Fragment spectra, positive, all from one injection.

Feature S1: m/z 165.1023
73.066 12 C4H9O+ (loss of C5H4N2)
79.055 9 C6H7+ (loss of C3H6N2O)
81.071 8 C6H9+ (loss of C3H4N2O)
83.061 67 C4H7N2+ (loss of C5H6O)
84.045 31 C4H6NO+ (loss of C5H7N)
84.960 17
93.070 18 C7H9+ (loss of C2H4N2O)
95.086 9 C7H11+ (loss of C2H2N2O)
102.971 6
107.086 23 C8H11+ (loss of CH2N2O)
109.102 8 C8H13+ (loss of CN2O)
110.035 42
121.065 13 C8H9O+ (loss of CH4N2)
121.076 7 C7H9N2+ (loss of C2H4O)
121.084 13
121.101 15
125.071 100 C6H9N2O+ (loss of C3H4)
128.046 12
128.951 7
139.087 15 C7H11N2O+ (loss of C2H2)
140.071 9
143.927 11
146.962 8
149.024 7
149.060 22
149.072 7 C8H9N2O+ (loss of CH4)
149.097 6
149.133 11
Composition C9H13N2O+; not identified further. Confidence 0.98. Eluted at 426 s.

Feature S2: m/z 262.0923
73.029 7 C3H5O2+
84.045 100 C4H6NO+
85.029 9 C4H5O2+
101.024 33 C4H5O3+
102.055 42 C4H8NO2+
116.071 12 C5H10NO2+
138.055 69 C7H8NO2+
144.066 77 C6H10NO3+
162.076 12 C6H12NO4+
166.050 49 C8H8NO3+ (loss of C2H8O4)
198.076 24 C9H12NO4+ (loss of CH2O2 + H2O)
202.071 15 C8H12NO5+ (loss of C2H4O2)
226.071 13 C10H12NO5+ (loss of 2 H2O)
230.066 5 C9H12NO6+ (loss of CH4O)
244.079 10
Composition C10H16NO7+; not identified further. Class: Carboxylic acids and derivatives. Confidence 1.00. Eluted at 429 s.

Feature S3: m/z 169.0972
70.066 31 C4H8N+ (loss of C4H5NO2)
80.050 5 C5H6N+ (loss of C3H7NO2)
81.071 5 C6H9+ (loss of C2H4N2O2)
98.061 11 C5H8NO+ (loss of C3H5NO)
108.068 4
109.065 5 C7H9O+ (loss of CH4N2O)
109.076 35 C6H9N2+ (loss of C2H4O2)
111.044 9 C6H7O2+ (loss of C2H6N2)
121.076 25 C7H9N2+ (loss of CH4O2)
123.044 18 C7H7O2+ (loss of CH6N2)
123.081 5
125.071 28 C6H9N2O+ (loss of C2H4O)
128.951 10
133.028 18
133.076 12 C8H9N2+ (loss of 2 H2O)
139.087 4 C7H11N2O+ (loss of CH2O)
146.961 13
151.039 11
151.087 100 C8H11N2O+ (loss of H2O)
169.097 94 C8H13N2O2+ precursor
Composition C8H13N2O2+; not identified further. Possibly formed in the source. Confidence 0.99. Eluted at 429 s.

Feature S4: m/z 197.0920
70.066 27 C4H8N+
72.081 31 C4H10N+
81.071 5 C6H9+
82.066 13 C5H8N+
84.081 5 C5H10N+
85.040 19 C3H5N2O+
98.061 8 C5H8NO+ (loss of C4H5NO2)
99.092 41 C5H11N2+ (loss of C4H2O3)
113.035 7 C4H5N2O2+ (loss of C5H8O)
124.112 5
127.039 5 C6H7O3+ (loss of C3H6N2)
127.087 100 C6H11N2O+ (loss of C3H2O2)
134.096 9
155.081 15 C7H11N2O2+ (loss of C2H2O)
168.078 7
169.134 11
197.092 29 C9H13N2O3+ precursor
Composition C9H13N2O3+; not identified further. Confidence 1.00. Eluted at 431 s.

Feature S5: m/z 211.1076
70.066 99 C4H8N+
85.040 28 C3H5N2O+
86.097 100 C5H12N+
98.061 37 C5H8NO+
113.035 23 C4H5N2O2+ (loss of C6H10O)
113.108 31 C6H13N2+ (loss of C4H2O3)
114.092 14 C6H12NO+ (loss of C4H3NO2)
138.128 20
141.102 44 C7H13N2O+ (loss of C3H2O2)
154.074 6
155.154 8
165.102 16 C9H13N2O+ (loss of CH2O2)
169.097 29 C8H13N2O2+ (loss of C2H2O)
183.149 27
211.108 22 C10H15N2O3+ precursor
C10H15N2O3+; most likely C10H14N2O3 as [M+H]+. No structure assigned. Class: Carboxylic acids and derivatives. Confidence 0.91. Eluted at 431 s.
Structure candidates for C10H14N2O3 [M+H]+, most likely first: 35% Cyclic-Pro-hyp, O=C1C2CC(O)CN2C(=O)C2CCCN12 | 65% other

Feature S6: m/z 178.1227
91.055 38 C7H7+ (loss of C4H9NO)
118.881 3
119.049 70 C8H7O+ (loss of C3H9N)
160.076 11
172.942 3
178.123 100 C11H16NO+ precursor
Composition C11H16NO+; not identified further. Confidence 1.00. Eluted at 432 s.
Structure candidates for C11H16NO [M]+, most likely first: 12% [(E)-2-(4-hydroxyphenyl)ethenyl]-trimethylazanium, C[N+](C)(C)C=Cc1ccc(O)cc1 | 10% trimethyl(phenacyl)azanium, C[N+](C)(C)CC(=O)c1ccccc1 | 6% trimethyl-(4-methylbenzoyl)azanium, Cc1ccc(C(=O)[N+](C)(C)C)cc1 | 5% (2-formylphenyl)methyl-trimethylazanium, C[N+](C)(C)Cc1ccccc1C=O | 67% other

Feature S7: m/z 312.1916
70.066 100 C4H8N+
72.081 5 C4H10N+
116.071 26 C5H10NO2+
136.062 6
169.134 65 C9H17N2O+
197.128 38 C10H17N2O2+
312.192 7 C15H26N3O4+ precursor
C15H26N3O4+; most likely C15H25N3O4 as [M+H]+. No structure assigned. Class: Carboxylic acids and derivatives. Confidence 0.99. Eluted at 432 s.
Structure candidates for C15H25N3O4 [M+H]+, most likely first: 48% Pro-Val-Pro, CC(C)C(NC(=O)C1CCCN1)C(=O)N1CCCC1C(=O)O | 52% other

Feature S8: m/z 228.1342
70.066 13 C4H8N+
71.069 6
84.045 6 C4H6NO+
85.040 24 C3H5N2O+
86.097 6 C5H12N+
113.035 23 C4H5N2O2+
113.108 24 C6H13N2+
139.073 4
141.102 60 C7H13N2O+ (loss of C3H5NO2)
169.097 50 C8H13N2O2+ (loss of C2H5NO)
182.101 10
186.185 18
210.096 13
211.108 100 C10H15N2O3+ (loss of NH3)
C10H18N3O3+; most likely C10H17N3O3 as [M+H]+. No structure assigned. Class: Carboxylic acids and derivatives. Confidence 0.88. Eluted at 433 s.
Structure candidates for C10H17N3O3 [M+H]+, most likely first: 39% Cordycedipeptide A, CCC(C)C1NC(=O)C(CC(N)=O)NC1=O | 20% CC(C)CC1NC(=O)C(CC(N)=O)NC1=O | 41% other

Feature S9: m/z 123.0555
96.045 100 C5H6NO+ (loss of HCN)
123.055 46 C6H7N2O+ precursor
Composition C6H7N2O+; not identified further. Confidence 1.00. Eluted at 433 s.

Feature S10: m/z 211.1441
70.066 37 C4H8N+
73.040 5 C2H5N2O+
84.081 5 C5H10N+
85.040 41 C3H5N2O+
86.097 47 C5H12N+
96.081 12 C6H10N+
98.060 17 C5H8NO+
113.035 18 C4H5N2O2+ (loss of C7H14)
113.108 46 C6H13N2+ (loss of C5H6O2)
114.092 5 C6H12NO+ (loss of C5H7NO)
138.128 8 C9H16N+ (loss of C2H3NO2)
141.102 100 C7H13N2O+ (loss of C4H6O)
169.097 29 C8H13N2O2+ (loss of C3H6)
183.149 12 C10H19N2O+ (loss of CO)
211.144 76 C11H19N2O2+ precursor
Composition C11H19N2O2+; not identified further. Class: Carboxylic acids and derivatives. Confidence 1.00. Eluted at 436 s.

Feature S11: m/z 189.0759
97.029 75 C5H5O2+ (loss of C3H8O3)
101.060 92 C5H9O2+ (loss of C3H4O3)
111.044 68 C6H7O2+ (loss of C2H6O3)
115.039 9 C5H7O3+ (loss of C3H6O2)
125.023 9 C6H5O3+ (loss of C2H8O2)
129.055 100 C6H9O3+ (loss of C2H4O2)
139.039 8 C7H7O3+ (loss of CH6O2)
157.050 16 C7H9O4+ (loss of CH4O)
165.021 12
171.065 4 C8H11O4+ (loss of H2O)
189.076 18 C8H13O5+ precursor
Composition C8H13O5+; not identified further. Confidence 1.00. Eluted at 437 s.

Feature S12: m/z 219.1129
70.066 8 C4H8N+
81.070 7 C6H9+
86.097 24
93.070 9 C7H9+
95.086 9 C7H11+
105.070 8 C8H9+
107.086 11 C8H11+
109.102 11 C8H13+
110.071 7
119.086 9 C9H11+
120.081 100 C8H10N+ (loss of C4H5NO2)
121.102 11 C9H13+ (loss of C3H2N2O2)
133.101 6 C10H13+ (loss of C2H2N2O2)
135.117 9 C10H15+ (loss of C2N2O2)
145.101 12 C11H13+ (loss of CH2N2O2)
159.117 13
160.076 7 C10H10NO+ (loss of C2H5NO)
161.132 8
172.942 8
173.071 8 C10H9N2O+ (loss of C2H6O)
176.094 21 C10H12N2O+•
190.953 15
191.119 8 C11H15N2O+ (loss of CO)
195.889 7
201.066 7
201.102 25 C12H13N2O+ (loss of H2O)
201.164 15
219.113 98 C12H15N2O2+ precursor
Composition C12H15N2O2+; not identified further. Confidence 0.97. Eluted at 439 s.

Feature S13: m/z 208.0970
83.050 8 C5H7O+
96.045 19 C5H6NO+
97.053 29
98.060 53 C5H8NO+
105.070 9 C8H9+
107.050 24 C7H7O+
110.060 29 C6H8NO+ (loss of C5H6O2)
111.044 29 C6H7O2+ (loss of C5H7NO)
119.086 8 C9H11+ (loss of C2H3NO3)
127.073 6
134.060 6 C8H8NO+ (loss of C3H6O2)
139.073 11
148.076 31 C9H10NO+ (loss of C2H4O2)
149.060 100 C9H9O2+ (loss of C2H5NO)
160.076 13 C10H10NO+ (loss of CH4O2)
162.091 25 C10H12NO+ (loss of CH2O2)
166.945 4
172.076 13 C11H10NO+ (loss of 2 H2O)
177.078 7
180.063 9
184.955 6
190.086 21 C11H12NO2+ (loss of H2O)
208.097 78 C11H14NO3+ precursor
C11H14NO3+; most likely C11H13NO3 as [M+H]+. No structure assigned. Confidence 0.97. Eluted at 439 s.

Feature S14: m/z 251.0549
86.097 4
97.029 5 C5H5O2+
110.072 4
120.081 6
126.031 9
127.039 100 C6H7O3+
153.055 51 C8H9O3+ (loss of C4H2O3)
181.050 8 C9H9O4+ (loss of C3H2O2)
209.044 7 C10H9O5+ (loss of C2H2O)
233.044 5 C12H9O5+ (loss of H2O)
251.055 50 C12H11O6+ precursor
C12H11O6+; most likely C12H10O6 as [M+H]+. No structure assigned. Confidence 0.95. Eluted at 441 s.
Structure candidates for C12H10O6 [M+H]+, most likely first: 17% Diphlorethol, Oc1cc(O)cc(Oc2c(O)cc(O)cc2O)c1 | 4% O=c1ccoc(CCc2occc(=O)c2O)c1O (in silico) | 79% other

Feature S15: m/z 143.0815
72.081 100 C4H10N+ (loss of C2HNO2)
97.076 5 C5H9N2+ (loss of CH2O2)
115.087 43 C5H11N2O+ (loss of CO)
143.081 19 C6H11N2O2+ precursor
Composition C6H11N2O2+; not identified further. Confidence 1.00. Eluted at 443 s.

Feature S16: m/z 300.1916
70.066 100 C4H8N+
86.097 26 C5H12N+
97.029 5 C5H5O2+
116.071 46 C5H10NO2+
120.045 7 C7H6NO+
138.055 7 C7H8NO2+
141.102 25 C7H13N2O+
157.134 6 C8H17N2O+
169.097 22 C8H13N2O2+
185.129 5 C9H17N2O2+
187.108 6 C8H15N2O3+
229.155 55 C11H21N2O3+ (loss of C3H5NO)
300.191 13 C14H26N3O4+ precursor
C14H26N3O4+; most likely C14H25N3O4 as [M+H]+. No structure assigned. Confidence 0.97. Eluted at 443 s.
Structure candidates for C14H25N3O4 [M+H]+, most likely first: 48% Ala-Pro-Ile, CCC(C)C(NC(=O)C1CCCN1C(=O)C(C)N)C(=O)O | 12% Ala-Pro-Leu, CC(C)CC(NC(=O)C1CCCN1C(=O)C(C)N)C(=O)O | 40% other

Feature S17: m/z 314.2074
70.066 100 C4H8N+
72.081 27 C4H10N+
116.071 8 C5H10NO2+
169.133 14 C9H17N2O+
197.128 14 C10H17N2O2+
215.139 95 C10H19N2O3+ (loss of C5H9NO)
314.207 16 C15H28N3O4+ precursor
C15H28N3O4+; most likely C15H27N3O4 as [M+H]+. No structure assigned. Class: Carboxylic acids and derivatives. Confidence 0.99. Eluted at 446 s.
Structure candidates for C15H27N3O4 [M+H]+, most likely first: 22% Val-Pro-Val, CC(C)C(N)C(=O)N1CCCC1C(=O)NC(C(=O)O)C(C)C | 8% Pro-Val-Val, CC(C)C(NC(=O)C(NC(=O)C1CCCN1)C(C)C)C(=O)O | 6% Val-Val-Pro, CC(C)C(N)C(=O)NC(C(=O)N1CCCC1C(=O)O)C(C)C | 64% other

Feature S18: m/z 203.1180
70.066 6 C4H8N+
81.045 5 C4H5N2+
83.061 82 C4H7N2+
86.097 4
91.055 6 C7H7+
93.070 10 C7H9+
95.086 5 C7H11+
105.070 5 C8H9+ (loss of C4H6N2O)
109.076 8 C6H9N2+ (loss of C6H6O)
121.065 100 C8H9O+ (loss of C4H6N2)
127.087 4 C6H11N2O+ (loss of C6H4)
147.117 7 C11H15+ (loss of CN2O)
153.102 10 C8H13N2O+ (loss of C4H2)
159.092 7 C10H11N2+ (loss of C2H4O)
185.107 7 C12H13N2+ (loss of H2O)
186.103 4
203.116 36 C12H15N2O+ precursor
Composition C12H15N2O+; not identified further. Confidence 0.99. Eluted at 447 s.

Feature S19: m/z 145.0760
72.045 5
74.069 7
81.045 5 C4H5N2+ (loss of C5H4)
86.006 16
86.061 4
86.097 38
91.055 14 C7H7+ (loss of C2H2N2)
92.058 5
100.022 4
100.048 6
100.076 7
104.107 12
117.058 4
118.065 100 C8H8N+ (loss of HCN)
118.968 13
119.069 21
122.019 5
123.023 4
125.061 24
128.050 15 C9H6N+ (loss of NH3)
128.071 5
128.107 7
C9H9N2+; most likely C9H8N2 as [M+H]+. No structure assigned. Confidence 0.94. Eluted at 449 s.

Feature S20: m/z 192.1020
81.034 10 C5H5O+
82.066 7 C5H8N+
86.006 26
91.055 9 C7H7+
93.034 9 C6H5O+ (loss of C5H9NO)
105.070 19 C8H9+ (loss of C3H5NO2)
106.066 16 C7H8N+ (loss of C4H6O2)
108.045 13 C6H6NO+ (loss of C5H8O)
109.029 50 C6H5O2+ (loss of C5H9N)
110.060 74 C6H8NO+ (loss of C5H6O)
118.065 7 C8H8N+ (loss of C3H6O2)
122.060 18 C7H8NO+ (loss of C4H6O)
132.012 29
133.065 27 C9H9O+ (loss of C2H5NO)
136.040 9 C7H6NO2+ (loss of C4H8)
146.027 31
146.060 31 C9H8NO+ (loss of C2H6O)
146.071 9
146.096 15 C10H12N+ (loss of CH2O2)
147.065 12
150.055 9 C8H8NO2+ (loss of C3H6)
150.091 24 C9H12NO+ (loss of C2H2O)
164.070 16 C9H10NO2+ (loss of C2H4)
164.107 13 C10H14NO+ (loss of CO)
174.055 63
174.091 26 C11H12NO+ (loss of H2O)
177.064 9
192.102 100 C11H14NO2+ precursor
Composition C11H14NO2+; not identified further. Confidence 0.99. Eluted at 450 s.

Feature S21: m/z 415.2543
70.066 90 C4H8N+
72.081 100 C4H10N+
74.061 19 C3H8NO+
86.097 21 C5H12N+
116.071 88 C5H10NO2+
119.086 4 C9H11+
127.073 5
139.073 20
151.073 6
169.133 5 C9H17N2O+
171.149 59 C9H19N2O+
181.097 4 C9H13N2O2+
183.149 5 C10H19N2O+
185.165 5 C10H21N2O+
199.108 14 C9H15N2O3+
199.144 47 C10H19N2O2+
201.124 12 C9H17N2O3+
203.103 32 C8H15N2O4+
215.139 11 C10H19N2O3+
217.118 72 C9H17N2O4+
227.102 8
231.097 9
277.139 5
298.176 7 C14H24N3O4+
300.191 26
397.246 10 C19H33N4O5+ (loss of H2O)
C19H35N4O6+; most likely C19H34N4O6 as [M+H]+. No structure assigned. Confidence 0.93. Eluted at 451 s.

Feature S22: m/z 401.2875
70.066 100 C4H8N+
72.081 8 C4H10N+
74.061 9 C3H8NO+
86.097 70 C5H12N+
112.088 12 C5H10N3+
116.071 31 C5H10NO2+
118.087 9 C5H12NO2+
157.108 5 C6H13N4O+
157.134 13 C8H17N2O+
158.092 5 C6H12N3O2+
173.093 4 C7H13N2O3+
175.119 19 C6H15N4O2+
183.149 4 C10H19N2O+
185.129 13 C9H17N2O2+
187.108 15 C8H15N2O3+
199.108 11 C9H15N2O3+
199.181 6 C11H23N2O+
201.124 4 C9H17N2O3+
217.118 41 C9H17N2O4+
225.171 12 C11H21N4O+
271.176 8 C12H23N4O3+
286.175 8
288.203 6 C12H26N5O3+
383.231 5
401.287 81 C18H37N6O4+ precursor
C18H37N6O4+; most likely C18H36N6O4 as [M+H]+. No structure assigned. Class: Polypeptides. Confidence 0.95. Eluted at 452 s.

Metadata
Instrument: Q Exactive
Medium: modified YMS agar
Extract: ethyl acetate
Run type: medium control
Dataset: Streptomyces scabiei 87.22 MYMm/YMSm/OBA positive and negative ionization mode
Tags: plant pathogen Streptomyces scabiei
